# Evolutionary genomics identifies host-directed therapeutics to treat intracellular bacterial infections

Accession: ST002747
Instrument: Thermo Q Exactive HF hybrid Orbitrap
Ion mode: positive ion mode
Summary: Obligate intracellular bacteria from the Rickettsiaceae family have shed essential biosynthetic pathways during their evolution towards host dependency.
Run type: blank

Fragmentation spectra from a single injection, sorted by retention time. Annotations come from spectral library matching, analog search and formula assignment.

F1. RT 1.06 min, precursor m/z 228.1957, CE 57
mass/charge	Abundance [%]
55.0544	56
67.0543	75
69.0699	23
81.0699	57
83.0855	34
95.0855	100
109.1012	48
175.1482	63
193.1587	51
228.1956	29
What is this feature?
The ion is C13H26NO2+.
Annotated peaks: 55.0544 = C4H7+; 67.0543 = C5H7+; 69.0699 = C5H9+; 81.0699 = C6H9+; 83.0855 = C6H11+; 95.0855 = C7H11+; 109.1012 = C8H13+; 175.1482 = C13H19+ (2 H2O + NH3 lost); 193.1587 = C13H21O+ (H2O + NH3 lost); 228.1956 = C13H26NO2+ precursor

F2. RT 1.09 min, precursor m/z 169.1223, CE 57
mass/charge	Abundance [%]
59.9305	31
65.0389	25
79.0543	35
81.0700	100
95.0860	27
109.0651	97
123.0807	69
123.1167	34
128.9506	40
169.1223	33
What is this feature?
C10H17O2+; most likely C10H16O2 as [M+H]+. No structure assigned.
Annotated peaks: 65.0389 = C5H5+; 79.0543 = C6H7+ (C4H10O2 lost); 81.0700 = C6H9+ (C4H8O2 lost); 95.0860 = C7H11+ (C3H6O2 lost); 109.0651 = C7H9O+ (C3H8O lost); 123.0807 = C8H11O+ (C2H6O lost); 123.1167 = C9H15+ (CH2O2 lost); 169.1223 = C10H17O2+ precursor

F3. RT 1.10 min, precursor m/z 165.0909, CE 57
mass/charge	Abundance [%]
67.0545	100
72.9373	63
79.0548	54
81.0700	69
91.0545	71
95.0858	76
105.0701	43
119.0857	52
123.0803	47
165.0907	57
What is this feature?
The ion is C10H13O2+.
Annotated peaks: 67.0545 = C5H7+ (C5H6O2 lost); 79.0548 = C6H7+ (C4H6O2 lost); 81.0700 = C6H9+ (C4H4O2 lost); 91.0545 = C7H7+ (C3H6O2 lost); 95.0858 = C7H11+ (C3H2O2 lost); 105.0701 = C8H9+ (C2H4O2 lost); 119.0857 = C9H11+ (CH2O2 lost); 123.0803 = C8H11O+ (C2H2O lost); 165.0907 = C10H13O2+ precursor

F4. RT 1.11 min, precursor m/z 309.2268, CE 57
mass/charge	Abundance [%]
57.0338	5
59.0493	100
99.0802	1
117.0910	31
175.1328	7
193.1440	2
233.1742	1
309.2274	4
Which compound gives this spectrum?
The ion is C15H33O6+. Class: Organooxygen compounds.
Annotated peaks: 57.0338 = C3H5O+; 59.0493 = C3H7O+; 117.0910 = C6H13O2+; 175.1328 = C9H19O3+; 309.2274 = C15H33O6+ precursor

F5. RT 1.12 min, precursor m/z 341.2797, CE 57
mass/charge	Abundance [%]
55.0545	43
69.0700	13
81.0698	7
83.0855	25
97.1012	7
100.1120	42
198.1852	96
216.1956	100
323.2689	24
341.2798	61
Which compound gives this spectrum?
Putatively CUDA (internal standard) (C19H36N2O3, [M+H]+): OC(=O)CCCCCCCCCCCN=C(O)NC1CCCCC1 The spectrum does not place double bonds or branches.
Annotated peaks: 55.0545 = C4H7+; 69.0700 = C5H9+; 81.0698 = C6H9+; 83.0855 = C6H11+; 97.1012 = C7H13+; 100.1120 = C6H14N+; 198.1852 = C12H24NO+; 216.1956 = C12H26NO2+; 323.2689 = C19H35N2O2+ (H2O lost); 341.2798 = C19H37N2O3+ precursor

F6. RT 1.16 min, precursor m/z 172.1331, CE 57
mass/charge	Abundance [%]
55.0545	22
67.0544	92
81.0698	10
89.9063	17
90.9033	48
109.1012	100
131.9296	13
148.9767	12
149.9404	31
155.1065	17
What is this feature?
The ion is C9H18NO2+.
Annotated peaks: 55.0545 = C4H7+; 67.0544 = C5H7+; 81.0698 = C6H9+ (C3H9NO2 lost); 109.1012 = C8H13+ (CH5NO2 lost); 155.1065 = C9H15O2+ (NH3 lost)

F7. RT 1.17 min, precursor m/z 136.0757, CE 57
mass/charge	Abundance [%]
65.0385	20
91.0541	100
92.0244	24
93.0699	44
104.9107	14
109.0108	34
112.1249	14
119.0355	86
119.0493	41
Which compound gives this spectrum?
The ion is C8H10NO+.
Annotated peaks: 65.0385 = C5H5+ (C3H5NO lost); 91.0541 = C7H7+ (CH3NO lost); 93.0699 = C7H9+ (HNCO lost); 119.0493 = C8H7O+ (NH3 lost)

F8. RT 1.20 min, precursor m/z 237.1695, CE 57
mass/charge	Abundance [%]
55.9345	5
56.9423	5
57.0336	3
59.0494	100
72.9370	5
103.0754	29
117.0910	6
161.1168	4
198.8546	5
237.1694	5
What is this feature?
C11H25O5+; most likely C11H24O5 as [M+H]+. No structure assigned. Class: Organooxygen compounds.
Annotated peaks: 59.0494 = C3H7O+; 103.0754 = C5H11O2+; 117.0910 = C6H13O2+; 161.1168 = C8H17O3+ (C3H8O2 lost); 237.1694 = C11H25O5+ precursor

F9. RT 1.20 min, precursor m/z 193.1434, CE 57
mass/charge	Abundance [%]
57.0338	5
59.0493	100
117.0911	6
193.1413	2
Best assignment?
C9H21O4+; most likely C9H20O4 as [M+H]+. No structure assigned. Class: Organooxygen compounds.
Annotated peaks: 57.0338 = C3H5O+; 59.0493 = C3H7O+; 117.0911 = C6H13O2+ (C3H8O2 lost); 193.1413 = C9H21O4+ precursor
Chance of each structure for C9H20O4 [M+H]+: 2-[2-(2-hydroxypropoxy)propoxy]propan-1-ol, CC(O)COC(C)COC(C)CO 0.21; 3-[3-(3-hydroxypropoxy)propoxy]propan-1-ol, OCCCOCCCOCCCO 0.13; 1-[2-(2-hydroxypropoxy)propoxy]propan-2-ol, CC(O)COCC(C)OCC(C)O 0.05; something else 0.61

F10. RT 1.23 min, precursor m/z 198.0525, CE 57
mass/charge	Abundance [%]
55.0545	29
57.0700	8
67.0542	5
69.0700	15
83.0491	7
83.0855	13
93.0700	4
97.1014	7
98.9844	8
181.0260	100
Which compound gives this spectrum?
The ion is C5H13NO5P+. This ion alone may not settle the call.
Annotated peaks: 55.0545 = C4H7+; 57.0700 = C4H9+; 67.0542 = C5H7+; 69.0700 = C5H9+; 83.0491 = C5H7O+; 98.9844 = H4O4P+ (C5H9NO lost); 181.0260 = C5H10O5P+ (NH3 lost)

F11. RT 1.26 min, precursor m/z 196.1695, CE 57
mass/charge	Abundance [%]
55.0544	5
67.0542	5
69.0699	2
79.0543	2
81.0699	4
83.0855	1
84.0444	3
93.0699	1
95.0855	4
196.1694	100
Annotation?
C12H22NO+; most likely C12H21NO as [M+H]+. No structure assigned.
Annotated peaks: 55.0544 = C4H7+; 67.0542 = C5H7+; 69.0699 = C5H9+; 79.0543 = C6H7+; 81.0699 = C6H9+; 83.0855 = C6H11+; 84.0444 = C4H6NO+; 93.0699 = C7H9+; 95.0855 = C7H11+; 196.1694 = C12H22NO+ precursor
Chance of each structure for C12H21NO [M+H]+: 5-[(E)-oct-1-enyl]pyrrolidin-2-one, CCCCCCC=CC1CCC(=O)N1 0.16; something else 0.84

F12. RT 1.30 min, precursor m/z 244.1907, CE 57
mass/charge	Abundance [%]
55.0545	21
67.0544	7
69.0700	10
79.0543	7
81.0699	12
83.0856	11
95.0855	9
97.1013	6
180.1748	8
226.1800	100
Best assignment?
C13H26NO3+; most likely C13H25NO3 as [M+H]+. No structure assigned. Class: Fatty Acyls.
Annotated peaks: 55.0545 = C4H7+; 67.0544 = C5H7+; 69.0700 = C5H9+; 79.0543 = C6H7+; 81.0699 = C6H9+; 83.0856 = C6H11+; 95.0855 = C7H11+; 97.1013 = C7H13+; 180.1748 = C12H22N+ (CH2O2 + H2O lost); 226.1800 = C13H24NO2+ (H2O lost)
Chance of each structure for C13H25NO3 [M+H]+: 13-amino-13-oxotridecanoic acid, NC(=O)CCCCCCCCCCCC(=O)O (in silico) 0.21; something else 0.79

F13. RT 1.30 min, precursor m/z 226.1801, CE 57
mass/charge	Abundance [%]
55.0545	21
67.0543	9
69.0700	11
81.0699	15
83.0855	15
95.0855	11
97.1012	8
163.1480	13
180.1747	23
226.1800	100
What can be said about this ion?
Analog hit: FA 13:1;O2 | [M+H-H2O]+ | delta -0.9840 | +HN -O. That gives C13H24NO2+. Reads as O replaced by NH (such as acid to amide). The formula is firmer than the structure. May be an in-source fragment of F12.
Annotated peaks: 55.0545 = C4H7+; 67.0543 = C5H7+; 69.0700 = C5H9+; 81.0699 = C6H9+; 83.0855 = C6H11+; 95.0855 = C7H11+; 97.1012 = C7H13+; 163.1480 = C12H19+ (CH5NO2 lost); 180.1747 = C12H22N+ (CH2O2 lost); 226.1800 = C13H24NO2+ precursor

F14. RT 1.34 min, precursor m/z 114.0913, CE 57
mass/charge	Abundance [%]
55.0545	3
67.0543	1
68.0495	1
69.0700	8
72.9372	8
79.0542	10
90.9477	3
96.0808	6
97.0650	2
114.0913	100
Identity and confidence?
The ion is C6H12NO+.
Annotated peaks: 55.0545 = C4H7+ (C2H5NO lost); 67.0543 = C5H7+ (CH5NO lost); 68.0495 = C4H6N+ (C2H6O lost); 69.0700 = C5H9+ (CH3NO lost); 79.0542 = C6H7+ (H2O + NH3 lost); 96.0808 = C6H10N+ (H2O lost); 97.0650 = C6H9O+ (NH3 lost); 114.0913 = C6H12NO+ precursor

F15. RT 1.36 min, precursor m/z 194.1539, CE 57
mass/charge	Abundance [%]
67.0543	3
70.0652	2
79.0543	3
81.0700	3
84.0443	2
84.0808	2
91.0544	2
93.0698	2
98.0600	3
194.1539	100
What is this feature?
C12H20NO+; most likely C12H19NO as [M+H]+. No structure assigned.
Annotated peaks: 67.0543 = C5H7+; 70.0652 = C4H8N+; 79.0543 = C6H7+; 81.0700 = C6H9+; 84.0443 = C4H6NO+; 84.0808 = C5H10N+; 91.0544 = C7H7+; 93.0698 = C7H9+; 98.0600 = C5H8NO+ (C7H12 lost); 194.1539 = C12H20NO+ precursor
Chance of each structure for C12H19NO [M+H]+: 1-azatricyclo[7.3.1.05,13]tridecan-2-one, O=C1CCC2CCCC3CCCN1C32 0.15; 4-methyl-9-azatricyclo[7.3.0.03,5]dodecan-8-one, CC1C2CCC(=O)N3CCCC3CC12 0.06; C=CCC1CCCC(=O)N2CCCC12 0.05; something else 0.74

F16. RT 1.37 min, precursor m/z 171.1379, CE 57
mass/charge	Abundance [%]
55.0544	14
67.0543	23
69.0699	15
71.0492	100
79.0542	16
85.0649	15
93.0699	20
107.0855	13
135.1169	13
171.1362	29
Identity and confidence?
The ion is C10H19O2+.
Annotated peaks: 55.0544 = C4H7+; 67.0543 = C5H7+; 69.0699 = C5H9+; 71.0492 = C4H7O+; 79.0542 = C6H7+ (C4H12O2 lost); 85.0649 = C5H9O+ (C5H10O lost); 93.0699 = C7H9+ (C3H10O2 lost); 107.0855 = C8H11+ (C2H8O2 lost); 135.1169 = C10H15+ (2 H2O lost); 171.1362 = C10H19O2+ precursor

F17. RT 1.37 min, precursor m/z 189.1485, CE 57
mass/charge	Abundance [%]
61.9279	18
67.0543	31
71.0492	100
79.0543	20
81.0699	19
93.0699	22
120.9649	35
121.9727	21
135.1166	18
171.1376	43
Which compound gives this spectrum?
C10H21O3+; most likely C10H20O3 as [M+H]+. No structure assigned.
Annotated peaks: 67.0543 = C5H7+; 71.0492 = C4H7O+; 79.0543 = C6H7+; 81.0699 = C6H9+; 93.0699 = C7H9+ (C3H12O3 lost); 135.1166 = C10H15+ (3 H2O lost); 171.1376 = C10H19O2+ (H2O lost)
Chance of each structure for C10H20O3 [M+H]+: 10-Hydroxydecanoic acid, O=C(O)CCCCCCCCCO 0.06; 2,6-Dimethyl-7-octene-2,3,6-triol, C=CC(C)(O)CCC(O)C(C)(C)O 0.04; something else 0.90

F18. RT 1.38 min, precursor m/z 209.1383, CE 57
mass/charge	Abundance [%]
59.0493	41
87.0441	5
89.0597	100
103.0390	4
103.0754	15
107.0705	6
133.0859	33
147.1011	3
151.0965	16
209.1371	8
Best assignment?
C9H21O5+; most likely C9H20O5 as [M+H]+. No structure assigned. Class: Organooxygen compounds.
Annotated peaks: 59.0493 = C3H7O+; 87.0441 = C4H7O2+; 89.0597 = C4H9O2+; 103.0390 = C4H7O3+; 103.0754 = C5H11O2+; 107.0705 = C4H11O3+; 133.0859 = C6H13O3+ (C3H8O2 lost); 151.0965 = C6H15O4+ (C3H6O lost); 209.1371 = C9H21O5+ precursor
Chance of each structure for C9H20O5 [M+H]+: 2-[2-[2-(2-hydroxyethoxy)ethoxy]ethoxy]propan-1-ol, CC(CO)OCCOCCOCCO (in silico) 0.16; COCCOCCOCCOCCO 0.06; something else 0.78

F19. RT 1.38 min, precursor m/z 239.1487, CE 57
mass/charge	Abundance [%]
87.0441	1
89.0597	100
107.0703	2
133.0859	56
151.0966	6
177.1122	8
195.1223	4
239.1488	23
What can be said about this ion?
The ion is C10H23O6+.
Annotated peaks: 89.0597 = C4H9O2+; 133.0859 = C6H13O3+; 151.0966 = C6H15O4+ (C4H8O2 lost); 177.1122 = C8H17O4+ (C2H6O2 lost); 195.1223 = C8H19O5+ (C2H4O lost); 239.1488 = C10H23O6+ precursor

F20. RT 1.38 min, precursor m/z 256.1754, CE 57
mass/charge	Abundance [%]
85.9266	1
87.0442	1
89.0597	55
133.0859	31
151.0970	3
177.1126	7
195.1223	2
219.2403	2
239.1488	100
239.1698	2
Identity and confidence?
Best structure, with high confidence: pentaethylene glycol, OCCOCCOCCOCCOCCO (C10H22O6, [M+NH4]+). Class: Organooxygen compounds.
Annotated peaks: 89.0597 = C4H9O2+; 133.0859 = C6H13O3+; 177.1126 = C8H17O4+ (C2H9NO2 lost); 239.1488 = C10H23O6+ (NH3 lost)
Chance of each structure for C10H22O6 [M+NH4]+: pentaethylene glycol, OCCOCCOCCOCCOCCO 0.91; something else 0.09

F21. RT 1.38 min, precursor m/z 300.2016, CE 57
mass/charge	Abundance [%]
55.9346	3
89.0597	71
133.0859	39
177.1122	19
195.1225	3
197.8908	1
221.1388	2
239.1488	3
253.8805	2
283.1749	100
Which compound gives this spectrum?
Best structure, with high confidence: Hexaethylene glycol, OCCOCCOCCOCCOCCOCCO (C12H26O7, [M+NH4]+). Class: Organooxygen compounds.
Annotated peaks: 89.0597 = C4H9O2+; 133.0859 = C6H13O3+; 283.1749 = C12H27O7+ (NH3 lost)
Chance of each structure for C12H26O7 [M+NH4]+: Hexaethylene glycol, OCCOCCOCCOCCOCCOCCO 0.94; something else 0.06

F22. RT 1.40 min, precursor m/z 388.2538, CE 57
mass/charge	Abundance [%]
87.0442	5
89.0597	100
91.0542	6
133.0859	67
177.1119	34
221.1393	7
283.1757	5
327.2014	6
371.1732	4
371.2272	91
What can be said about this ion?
Best structure, with high confidence: Octaethylene glycol, OCCOCCOCCOCCOCCOCCOCCOCCO (C16H34O9, [M+NH4]+). Class: Organooxygen compounds.
Annotated peaks: 87.0442 = C4H7O2+; 89.0597 = C4H9O2+; 91.0542 = C7H7+; 133.0859 = C6H13O3+; 177.1119 = C8H17O4+; 283.1757 = C12H27O7+; 327.2014 = C14H31O8+ (C2H7NO lost); 371.2272 = C16H35O9+ (NH3 lost)
Chance of each structure for C16H34O9 [M+NH4]+: Octaethylene glycol, OCCOCCOCCOCCOCCOCCOCCOCCO 0.92; something else 0.08

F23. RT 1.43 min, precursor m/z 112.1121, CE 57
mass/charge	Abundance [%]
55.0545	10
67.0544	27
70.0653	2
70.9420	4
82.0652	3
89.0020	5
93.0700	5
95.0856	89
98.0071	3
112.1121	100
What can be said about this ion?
The ion is C7H14N+.
Annotated peaks: 55.0545 = C4H7+ (C3H7N lost); 67.0544 = C5H7+ (C2H7N lost); 95.0856 = C7H11+ (NH3 lost); 112.1121 = C7H14N+ precursor

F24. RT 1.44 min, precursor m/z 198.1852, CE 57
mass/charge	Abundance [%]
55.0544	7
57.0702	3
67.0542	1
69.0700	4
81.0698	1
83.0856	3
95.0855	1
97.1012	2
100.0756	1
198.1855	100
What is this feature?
Putatively Azacyclotridecan-2-one (C12H23NO, [M+H]+): O=C1CCCCCCCCCCCN1 Ambiguous: N-Octyl-2-pyrrolidone (CCCCCCCCN1CCCC1=O) fits too.
Annotated peaks: 55.0544 = C4H7+; 57.0702 = C4H9+; 67.0542 = C5H7+; 69.0700 = C5H9+; 81.0698 = C6H9+; 83.0856 = C6H11+; 95.0855 = C7H11+; 97.1012 = C7H13+; 100.0756 = C5H10NO+ (C7H14 lost); 198.1855 = C12H24NO+ precursor

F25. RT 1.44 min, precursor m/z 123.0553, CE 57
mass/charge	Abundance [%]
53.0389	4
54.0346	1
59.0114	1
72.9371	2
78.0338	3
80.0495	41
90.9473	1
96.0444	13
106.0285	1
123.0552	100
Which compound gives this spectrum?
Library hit: Nicotinamide; C6H6N2O; [M+H]+; N=C(O)c1cccnc1. Belongs to Organoheterocyclic compounds > Pyridines and derivatives.
Annotated peaks: 53.0389 = C4H5+ (C2H2N2O lost); 78.0338 = C5H4N+ (CH3NO lost); 80.0495 = C5H6N+ (HNCO lost); 96.0444 = C5H6NO+ (HCN lost); 106.0285 = C6H4NO+ (NH3 lost); 123.0552 = C6H7N2O+ precursor

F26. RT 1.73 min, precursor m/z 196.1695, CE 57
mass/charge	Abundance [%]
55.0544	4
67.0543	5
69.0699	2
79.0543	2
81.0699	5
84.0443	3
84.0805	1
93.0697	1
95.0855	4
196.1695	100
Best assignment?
C12H22NO+; most likely C12H21NO as [M+H]+. No structure assigned.
Annotated peaks: 55.0544 = C4H7+; 67.0543 = C5H7+; 69.0699 = C5H9+; 79.0543 = C6H7+; 81.0699 = C6H9+; 84.0443 = C4H6NO+; 84.0805 = C5H10N+; 93.0697 = C7H9+; 95.0855 = C7H11+; 196.1695 = C12H22NO+ precursor
Chance of each structure for C12H21NO [M+H]+: 5-[(E)-oct-1-enyl]pyrrolidin-2-one, CCCCCCC=CC1CCC(=O)N1 0.17; something else 0.83

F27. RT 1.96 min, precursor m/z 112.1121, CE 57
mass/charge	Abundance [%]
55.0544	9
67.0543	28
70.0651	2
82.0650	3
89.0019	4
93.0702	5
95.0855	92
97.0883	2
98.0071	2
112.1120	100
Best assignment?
The ion is C7H14N+.
Annotated peaks: 55.0544 = C4H7+ (C3H7N lost); 67.0543 = C5H7+ (C2H7N lost); 95.0855 = C7H11+ (NH3 lost); 112.1120 = C7H14N+ precursor

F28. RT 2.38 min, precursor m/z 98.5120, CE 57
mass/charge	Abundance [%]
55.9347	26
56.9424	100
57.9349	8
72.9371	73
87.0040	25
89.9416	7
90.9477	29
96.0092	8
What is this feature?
No annotation.

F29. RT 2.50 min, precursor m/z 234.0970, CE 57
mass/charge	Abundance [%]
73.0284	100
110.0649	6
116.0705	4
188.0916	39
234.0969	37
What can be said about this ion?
The ion is C9H16NO6+. Class: Carboxylic acids and derivatives.
Annotated peaks: 73.0284 = C3H5O2+; 188.0916 = C8H14NO4+ (CH2O2 lost); 234.0969 = C9H16NO6+ precursor
Chance of each structure for C9H15NO6 [M+H]+: 2-[bis(2-formyloxyethyl)amino]ethyl formate, O=COCCN(CCOC=O)CCOC=O 0.42; 3-[bis(2-formyloxyethyl)amino]propanoic acid, O=COCCN(CCOC=O)CCC(=O)O 0.05; 3-[bis(2-carboxyethyl)amino]propanoic acid, O=C(O)CCN(CCC(=O)O)CCC(=O)O 0.04; something else 0.49

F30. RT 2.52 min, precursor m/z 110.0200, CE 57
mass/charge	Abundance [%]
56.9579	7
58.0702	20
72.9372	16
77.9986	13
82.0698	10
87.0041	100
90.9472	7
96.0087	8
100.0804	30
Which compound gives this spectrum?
No confident match or formula.

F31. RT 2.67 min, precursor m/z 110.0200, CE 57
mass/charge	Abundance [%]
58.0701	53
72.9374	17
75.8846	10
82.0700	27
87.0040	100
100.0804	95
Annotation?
No confident match or formula.

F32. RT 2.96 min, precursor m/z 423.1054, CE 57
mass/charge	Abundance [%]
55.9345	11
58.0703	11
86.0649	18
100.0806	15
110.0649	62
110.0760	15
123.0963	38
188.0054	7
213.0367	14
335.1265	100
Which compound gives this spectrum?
No annotation.

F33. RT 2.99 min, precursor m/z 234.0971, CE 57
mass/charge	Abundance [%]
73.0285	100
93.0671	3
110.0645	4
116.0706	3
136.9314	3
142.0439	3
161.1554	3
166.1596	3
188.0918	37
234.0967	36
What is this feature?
The ion is C9H16NO6+.
Annotated peaks: 73.0285 = C3H5O2+; 188.0918 = C8H14NO4+ (CH2O2 lost); 234.0967 = C9H16NO6+ precursor
Chance of each structure for C9H15NO6 [M+H]+: 2-[bis(2-formyloxyethyl)amino]ethyl formate, O=COCCN(CCOC=O)CCOC=O 0.42; 3-[bis(2-formyloxyethyl)amino]propanoic acid, O=COCCN(CCOC=O)CCC(=O)O 0.05; 3-[bis(2-carboxyethyl)amino]propanoic acid, O=C(O)CCN(CCC(=O)O)CCC(=O)O 0.04; something else 0.49

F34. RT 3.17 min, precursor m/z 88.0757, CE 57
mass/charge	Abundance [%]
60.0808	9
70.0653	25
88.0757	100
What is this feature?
The ion is C4H10NO+. Possibly formed in the source.
Annotated peaks: 60.0808 = C3H10N+ (CO lost); 70.0653 = C4H8N+ (H2O lost); 88.0757 = C4H10NO+ precursor

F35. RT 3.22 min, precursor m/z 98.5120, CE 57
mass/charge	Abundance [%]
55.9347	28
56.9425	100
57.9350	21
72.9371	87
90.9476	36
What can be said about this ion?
Unknown.

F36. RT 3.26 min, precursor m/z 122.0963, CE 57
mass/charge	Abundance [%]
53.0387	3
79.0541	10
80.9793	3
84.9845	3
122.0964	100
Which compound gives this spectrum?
The ion is C8H12N+.
Annotated peaks: 53.0387 = C4H5+ (C4H7N lost); 79.0541 = C6H7+ (C2H5N lost); 122.0964 = C8H12N+ precursor

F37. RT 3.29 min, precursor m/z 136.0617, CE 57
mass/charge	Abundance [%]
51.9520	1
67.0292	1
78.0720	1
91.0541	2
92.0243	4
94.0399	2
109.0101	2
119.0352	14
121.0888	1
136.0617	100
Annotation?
The ion is C5H6N5+. Class: Imidazopyrimidines.
Annotated peaks: 67.0292 = C3H3N2+ (C2H3N3 lost); 92.0243 = C4H2N3+ (CH4N2 lost); 94.0399 = C4H4N3+ (CH2N2 lost); 119.0352 = C5H3N4+ (NH3 lost); 136.0617 = C5H6N5+ precursor

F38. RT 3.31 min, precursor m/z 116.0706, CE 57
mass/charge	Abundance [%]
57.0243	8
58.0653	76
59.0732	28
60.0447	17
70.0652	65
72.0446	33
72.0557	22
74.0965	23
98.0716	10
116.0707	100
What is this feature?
C5H10NO2+; most likely C5H9NO2 as [M+H]+. No structure assigned. Class: Carboxylic acids and derivatives.
Annotated peaks: 58.0653 = C3H8N+ (C2H2O2 lost); 60.0447 = C2H6NO+ (C3H4O lost); 70.0652 = C4H8N+ (CH2O2 lost); 72.0446 = C3H6NO+ (C2H4O lost); 116.0707 = C5H10NO2+ precursor
Chance of each structure for C5H9NO2 [M+H]+: Proline, O=C(O)C1CCCN1 0.34; something else 0.66
